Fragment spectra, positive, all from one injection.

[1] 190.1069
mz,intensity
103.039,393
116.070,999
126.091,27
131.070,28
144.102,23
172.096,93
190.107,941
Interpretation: The ion is C8H16NO4+. Confidence 1.00. It comes off at 19 s.
Assigned peaks: 103.039: C4H7O3+ | 116.070: C5H10NO2+ | 172.096: C8H14NO3+ | 190.107: precursor

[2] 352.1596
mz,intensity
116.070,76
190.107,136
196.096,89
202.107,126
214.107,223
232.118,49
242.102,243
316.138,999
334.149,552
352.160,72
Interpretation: Likely formula C14H25NO9 ([M+H]+, ion C14H26NO9+). Likely class: Carboxylic acids and derivatives. Confidence 0.76. It comes off at 21 s.
Chance of each structure for C14H25NO9 [M+H]+: O=C(OCC(O)CO)C1CCCN1CC1(O)OC(CO)C(O)C1O (in silico) (0.07) | O=C(CN1CCCC1C(=O)OCC(O)CO)C(O)C(O)C(O)CO (in silico) (0.03) | not listed (0.90)
Assigned peaks: 116.070: C5H10NO2+ | 190.107: C8H16NO4+ | 202.107: C9H16NO4+ | 214.107: C10H16NO4+ | 232.118: C10H18NO5+ | 242.102: C11H16NO5+ | 316.138: C14H22NO7+ | 334.149: C14H24NO8+ | 352.160: precursor

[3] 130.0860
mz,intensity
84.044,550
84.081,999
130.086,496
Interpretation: Likely formula C6H11NO2 ([M+H]+, ion C6H12NO2+). Confidence 0.98. It comes off at 24 s.
Chance of each structure for C6H11NO2 [M+H]+: cycloleucine, NC1(C(=O)O)CCCC1 (0.34) | 4,4-dimethylazetidine-2-carboxylic acid, CC1(C)CC(C(=O)O)N1 (0.03) | not listed (0.63)
Assigned peaks: 84.044: C4H6NO+ | 84.081: C5H10N+ | 130.086: precursor

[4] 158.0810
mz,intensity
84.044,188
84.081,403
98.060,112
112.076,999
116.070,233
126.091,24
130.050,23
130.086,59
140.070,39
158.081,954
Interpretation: The ion is C7H12NO3+. Confidence 1.00. It comes off at 30 s.
Chance of each structure: 2-(ethylamino)pentanedioic acid, CCNC(CCC(=O)O)C(=O)O as [M+H-H2O]+ (0.10) | 1-ethyl-5-oxopyrrolidine-2-carboxylic acid, CCN1C(=O)CCC1C(=O)O as [M+H]+ (0.06) | not listed (0.84)
Assigned peaks: 84.044: C4H6NO+ | 84.081: C5H10N+ | 98.060: C5H8NO+ | 112.076: C6H10NO+ | 116.070: C5H10NO2+ | 130.086: C6H12NO2+ | 158.081: precursor

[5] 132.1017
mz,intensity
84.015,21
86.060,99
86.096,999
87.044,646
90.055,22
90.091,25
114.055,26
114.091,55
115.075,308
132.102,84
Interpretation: The ion is C6H14NO2+. Confidence 1.00. It comes off at 30 s.
Assigned peaks: 86.060: C4H8NO+ | 86.096: C5H12N+ | 87.044: C4H7O2+ | 114.091: C6H12NO+ | 115.075: C6H11O2+ | 132.102: precursor

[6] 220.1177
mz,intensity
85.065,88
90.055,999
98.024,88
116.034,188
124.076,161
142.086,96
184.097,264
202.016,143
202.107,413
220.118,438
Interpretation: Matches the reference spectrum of pantothenic acid. Formula C9H17NO5, ion [M+H]+, structure CC(C)(CO)C(O)C(=O)NCCC(=O)O. Isomers are not excluded. It comes off at 33 s.
Assigned peaks: 85.065: C5H9O+ | 90.055: C3H8NO2+ | 98.024: C4H4NO2+ | 116.034: C4H6NO3+ from *C(=O)NCCC(=O)O | 124.076: C7H10NO+ | 142.086: C7H12NO2+ | 184.097: C9H14NO3+ | 202.107: C9H16NO4+ | 220.118: precursor

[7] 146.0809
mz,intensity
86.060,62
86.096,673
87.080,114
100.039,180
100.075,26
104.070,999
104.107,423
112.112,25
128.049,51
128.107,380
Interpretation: Likely formula C6H11NO3 ([M+H]+, ion C6H12NO3+). Confidence 0.99. It comes off at 35 s.
Chance of each structure for C6H11NO3 [M+H]+: 2-acetamidobutanoic acid, CCC(NC(C)=O)C(=O)O (0.07) | ethyl 2-acetamidoacetate, CCOC(=O)CNC(C)=O (0.05) | not listed (0.88)
Assigned peaks: 86.060: C4H8NO+ | 87.080: C5H11O+ | 100.039: C4H6NO2+ | 104.070: C4H10NO2+

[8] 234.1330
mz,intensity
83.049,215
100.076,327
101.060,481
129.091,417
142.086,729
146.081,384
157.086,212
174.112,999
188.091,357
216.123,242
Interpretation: Likely formula C10H19NO5 ([M+H]+, ion C10H20NO5+). Confidence 0.84. It comes off at 38 s.
Assigned peaks: 83.049: C5H7O+ | 100.076: C5H10NO+ | 101.060: C5H9O2+ | 129.091: C7H13O2+ | 142.086: C7H12NO2+ | 146.081: C6H12NO3+ | 157.086: C8H13O3+ | 174.112: C8H16NO3+ | 188.091: C8H14NO4+ | 216.123: C10H18NO4+

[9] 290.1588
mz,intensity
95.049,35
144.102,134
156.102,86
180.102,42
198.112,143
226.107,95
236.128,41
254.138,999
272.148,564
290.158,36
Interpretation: Likely formula C13H23NO6 ([M+H]+, ion C13H24NO6+). Confidence 0.84. It comes off at 39 s.
Assigned peaks: 144.102: C7H14NO2+ | 156.102: C8H14NO2+ | 180.102: C10H14NO2+ | 198.112: C10H16NO3+ | 226.107: C11H16NO4+ | 236.128: C13H18NO3+ | 254.138: C13H20NO4+ | 272.148: C13H22NO5+ | 290.158: precursor

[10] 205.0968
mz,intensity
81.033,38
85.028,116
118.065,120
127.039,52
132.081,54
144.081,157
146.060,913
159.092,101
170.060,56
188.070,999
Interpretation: Tryptophan, C11H12N2O2, [M+H]+, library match (level 2). SMILES NC(Cc1c[nH]c2ccccc12)C(=O)O The spectrum does not separate it from O=C(O)CNCc1c[nH]c2ccccc12. It comes off at 48 s.
Assigned peaks: 118.065: C8H8N+ | 132.081: C9H10N+ | 144.081: C10H10N+ | 146.060: C9H8NO+ | 159.092: C10H11N2+ | 170.060: C11H8NO+ | 188.070: C11H10NO2+

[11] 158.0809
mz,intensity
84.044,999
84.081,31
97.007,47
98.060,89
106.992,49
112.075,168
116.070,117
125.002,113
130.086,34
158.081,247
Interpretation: The ion is C7H12NO3+. Confidence 0.99. It comes off at 74 s.
Assigned peaks: 84.044: C4H6NO+ | 98.060: C5H8NO+ | 112.075: C6H10NO+ | 116.070: C5H10NO2+ | 158.081: precursor

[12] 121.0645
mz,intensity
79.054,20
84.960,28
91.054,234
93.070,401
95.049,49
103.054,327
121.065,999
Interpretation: The ion is C8H9O+. Confidence 1.00. It comes off at 77 s.
Assigned peaks: 79.054: C6H7+ | 91.054: C7H7+ | 93.070: C7H9+ | 95.049: C6H7O+ | 103.054: C8H7+ | 121.065: precursor

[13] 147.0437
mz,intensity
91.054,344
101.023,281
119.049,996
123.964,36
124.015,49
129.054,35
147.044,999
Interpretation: The ion is C9H7O2+. Confidence 0.99. It comes off at 79 s.
Assigned peaks: 91.054: C7H7+ | 119.049: C8H7O+ | 147.044: precursor

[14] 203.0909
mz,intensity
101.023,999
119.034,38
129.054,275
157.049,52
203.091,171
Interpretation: Likely formula C9H14O5 ([M+H]+, ion C9H15O5+). Confidence 0.97. It comes off at 89 s.
Chance of each structure for C9H14O5 [M+H]+: diethyl 2-oxopentanedioate, CCOC(=O)CCC(=O)C(=O)OCC (0.08) | Diethyl 2-methyl-3-oxosuccinate, CCOC(=O)C(=O)C(C)C(=O)OCC (0.05) | not listed (0.87)
Assigned peaks: 101.023: C4H5O3+ | 129.054: C6H9O3+ | 157.049: C7H9O4+ | 203.091: precursor

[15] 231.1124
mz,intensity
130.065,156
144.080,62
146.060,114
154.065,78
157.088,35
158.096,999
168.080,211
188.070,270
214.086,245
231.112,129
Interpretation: Level 2: Tetrahydroharman-3-carboxylic acid | C13H14N2O2 | [M+H]+ | CC1NC(C(=O)O)Cc2c1[nH]c1ccccc21. It comes off at 96 s.
Assigned peaks: 130.065: C9H8N+ indolylmethyl (quinolinium) | 144.080: C10H10N+ | 146.060: C9H8NO+ | 154.065: C11H8N+ | 158.096: C11H12N+ | 168.080: C12H10N+ | 188.070: C11H10NO2+ | 214.086: C13H12NO2+ | 231.112: precursor

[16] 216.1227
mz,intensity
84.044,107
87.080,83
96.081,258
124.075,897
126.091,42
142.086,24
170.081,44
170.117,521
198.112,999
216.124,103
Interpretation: The ion is C10H18NO4+. Confidence 1.00. It comes off at 102 s.
Assigned peaks: 84.044: C4H6NO+ | 87.080: C5H11O+ | 96.081: C6H10N+ | 124.075: C7H10NO+ | 126.091: C7H12NO+ | 170.081: C8H12NO3+ | 170.117: C9H16NO2+ | 198.112: C10H16NO3+ | 216.124: precursor

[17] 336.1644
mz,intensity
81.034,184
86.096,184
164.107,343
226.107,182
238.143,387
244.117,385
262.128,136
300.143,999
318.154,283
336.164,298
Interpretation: The ion is C14H26NO8+. Confidence 1.00. It comes off at 106 s.
Assigned peaks: 81.034: C5H5O+ | 86.096: C5H12N+ | 164.107: C10H14NO+ | 226.107: C11H16NO4+ | 238.143: C13H20NO3+ | 244.117: C11H18NO5+ | 262.128: C11H20NO6+ | 300.143: C14H22NO6+ | 318.154: C14H24NO7+ | 336.164: precursor

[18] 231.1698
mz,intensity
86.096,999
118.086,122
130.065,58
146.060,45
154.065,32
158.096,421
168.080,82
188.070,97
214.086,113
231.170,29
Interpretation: Likely formula C11H22N2O3 ([M+H]+, ion C11H23N2O3+). Likely class: Carboxylic acids and derivatives. Confidence 0.91. It comes off at 110 s.
Chance of each structure for C11H22N2O3 [M+H]+: Leucylvaline, CC(C)CC(N)C(=O)NC(C(=O)O)C(C)C (0.12) | not listed (0.88)
Assigned peaks: 86.096: C5H12N+ | 118.086: C5H12NO2+ | 231.170: precursor

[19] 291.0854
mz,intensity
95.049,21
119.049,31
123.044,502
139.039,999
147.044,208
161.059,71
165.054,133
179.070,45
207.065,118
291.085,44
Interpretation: Neutral formula C15H14O6 ([M+H]+); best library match epicatechin, SMILES Oc1cc(O)c2c(c1)OC(c1ccc(O)c(O)c1)C(O)C2. Alternative with the same formula: 3`,4,4`,5,7-Pentahydroxyflavan (Oc1cc(O)c2c(c1)OC(c1ccc(O)c(O)c1)CC2O). It comes off at 111 s.
Assigned peaks: 95.049: C6H7O+ | 119.049: C8H7O+ | 123.044: C7H7O2+ | 139.039: C7H7O3+ | 147.044: C9H7O2+ | 161.059: C10H9O2+ | 165.054: C9H9O3+ | 179.070: C10H11O3+ | 207.065: C11H11O4+ | 291.085: precursor

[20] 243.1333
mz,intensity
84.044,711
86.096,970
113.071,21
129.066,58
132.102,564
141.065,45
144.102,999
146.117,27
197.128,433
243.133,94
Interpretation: The ion is C11H19N2O4+. Confidence 1.00. It comes off at 111 s.
Assigned peaks: 84.044: C4H6NO+ | 86.096: C5H12N+ | 129.066: C5H9N2O2+ | 132.102: C6H14NO2+ | 141.065: C6H9N2O2+ | 144.102: C7H14NO2+ | 197.128: C10H17N2O2+ | 243.133: precursor

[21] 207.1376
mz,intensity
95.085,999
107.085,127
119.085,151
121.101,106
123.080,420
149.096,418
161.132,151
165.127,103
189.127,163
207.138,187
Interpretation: The ion is C13H19O2+. Confidence 1.00. It comes off at 112 s.
Assigned peaks: 95.085: C7H11+ | 107.085: C8H11+ | 119.085: C9H11+ | 121.101: C9H13+ | 123.080: C8H11O+ | 149.096: C10H13O+ | 161.132: C12H17+ | 165.127: C11H17O+ | 189.127: C13H17O+ | 207.138: precursor

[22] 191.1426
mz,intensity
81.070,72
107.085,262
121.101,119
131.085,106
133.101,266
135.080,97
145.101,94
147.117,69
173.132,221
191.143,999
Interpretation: The ion is C13H19O+. Confidence 1.00. It comes off at 124 s.
Assigned peaks: 81.070: C6H9+ | 107.085: C8H11+ | 121.101: C9H13+ | 131.085: C10H11+ | 133.101: C10H13+ | 135.080: C9H11O+ | 145.101: C11H13+ | 147.117: C11H15+ | 173.132: C13H17+ | 191.143: precursor

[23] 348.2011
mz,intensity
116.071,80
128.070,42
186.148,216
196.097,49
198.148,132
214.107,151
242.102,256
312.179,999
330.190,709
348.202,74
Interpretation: Likely formula C16H29NO7 ([M+H]+, ion C16H30NO7+). Confidence 0.92. It comes off at 125 s.
Assigned peaks: 116.071: C5H10NO2+ | 128.070: C6H10NO2+ | 186.148: C10H20NO2+ | 198.148: C11H20NO2+ | 214.107: C10H16NO4+ | 312.179: C16H26NO5+ | 330.190: C16H28NO6+ | 348.202: precursor

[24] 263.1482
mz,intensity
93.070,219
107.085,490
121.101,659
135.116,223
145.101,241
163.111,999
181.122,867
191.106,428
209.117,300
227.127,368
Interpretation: Likely formula C12H22O6 ([M+H]+, ion C12H23O6+). Confidence 0.99. It comes off at 126 s.
Assigned peaks: 93.070: C7H9+ | 107.085: C8H11+ | 121.101: C9H13+ | 135.116: C10H15+ | 145.101: C11H13+ | 163.111: C11H15O+ | 181.122: C11H17O2+ | 191.106: C12H15O2+ | 209.117: C12H17O3+ | 227.127: C12H19O4+

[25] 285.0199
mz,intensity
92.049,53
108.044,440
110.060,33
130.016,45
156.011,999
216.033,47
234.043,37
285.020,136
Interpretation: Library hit: Sulfachloropyridazine; C10H9ClN4O2S; [M+H]+; Nc1ccc(S(=O)(=O)Nc2ccc(Cl)nn2)cc1. It comes off at 134 s.
Assigned peaks: 92.049: C6H6N+ from *c1ccc(N)cc1 | 108.044: C6H6NO+ | 110.060: C6H8NO+ | 130.016: C4H5ClN3+ from *Nc1ccc(Cl)nn1 | 156.011: C6H6NO2S+ from *S(=O)(=O)c1ccc(N)cc1 | 285.020: precursor

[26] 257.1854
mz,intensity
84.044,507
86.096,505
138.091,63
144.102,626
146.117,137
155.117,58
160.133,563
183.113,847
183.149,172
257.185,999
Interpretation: Likely formula C13H24N2O3 ([M+H]+, ion C13H25N2O3+). Confidence 0.82. It comes off at 136 s.
Assigned peaks: 84.044: C4H6NO+ | 86.096: C5H12N+ | 138.091: C8H12NO+ | 144.102: C7H14NO2+ | 146.117: C7H16NO2+ | 155.117: C8H15N2O+ | 160.133: C8H18NO2+ | 183.113: C9H15N2O2+ | 183.149: C10H19N2O+ | 257.185: precursor

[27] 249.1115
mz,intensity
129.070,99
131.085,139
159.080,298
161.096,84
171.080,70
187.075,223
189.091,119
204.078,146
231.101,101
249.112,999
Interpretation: The ion is C14H17O4+. Confidence 1.00. It comes off at 140 s.
Assigned peaks: 129.070: C10H9+ | 131.085: C10H11+ | 159.080: C11H11O+ | 161.096: C11H13O+ | 171.080: C12H11O+ | 187.075: C12H11O2+ | 189.091: C12H13O2+ | 204.078: C12H12O3+• | 231.101: C14H15O3+ | 249.112: precursor

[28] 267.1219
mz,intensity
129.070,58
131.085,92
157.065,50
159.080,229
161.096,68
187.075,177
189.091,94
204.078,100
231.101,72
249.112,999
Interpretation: Likely formula C14H18O5 ([M+H]+, ion C14H19O5+). Confidence 0.92. It comes off at 140 s.
Assigned peaks: 129.070: C10H9+ | 131.085: C10H11+ | 157.065: C11H9O+ | 159.080: C11H11O+ | 161.096: C11H13O+ | 187.075: C12H11O2+ | 189.091: C12H13O2+ | 204.078: C12H12O3+• | 231.101: C14H15O3+ | 249.112: C14H17O4+

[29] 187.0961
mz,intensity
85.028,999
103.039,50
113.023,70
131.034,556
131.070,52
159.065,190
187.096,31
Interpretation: The ion is C9H15O4+. Confidence 1.00. It comes off at 149 s.
Assigned peaks: 85.028: C4H5O2+ | 103.039: C4H7O3+ | 113.023: C5H5O3+ | 131.034: C5H7O4+ | 131.070: C6H11O3+ | 159.065: C7H11O4+ | 187.096: precursor

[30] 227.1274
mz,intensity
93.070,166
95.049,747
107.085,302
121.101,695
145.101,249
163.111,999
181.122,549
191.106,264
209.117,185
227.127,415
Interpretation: Likely formula C12H18O4 ([M+H]+, ion C12H19O4+). Confidence 0.78. It comes off at 153 s.
Assigned peaks: 93.070: C7H9+ | 95.049: C6H7O+ | 107.085: C8H11+ | 121.101: C9H13+ | 145.101: C11H13+ | 163.111: C11H15O+ | 181.122: C11H17O2+ | 191.106: C12H15O2+ | 209.117: C12H17O3+ | 227.127: precursor

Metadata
MS platform: Q Exactive
Sample metadata: extract: methanol-water (1:1); material: wine stain extract; run type: standard; method: C18 reverse phase, ESI positive, Q Exactive
Dataset: phase2 1000 teeth
Repository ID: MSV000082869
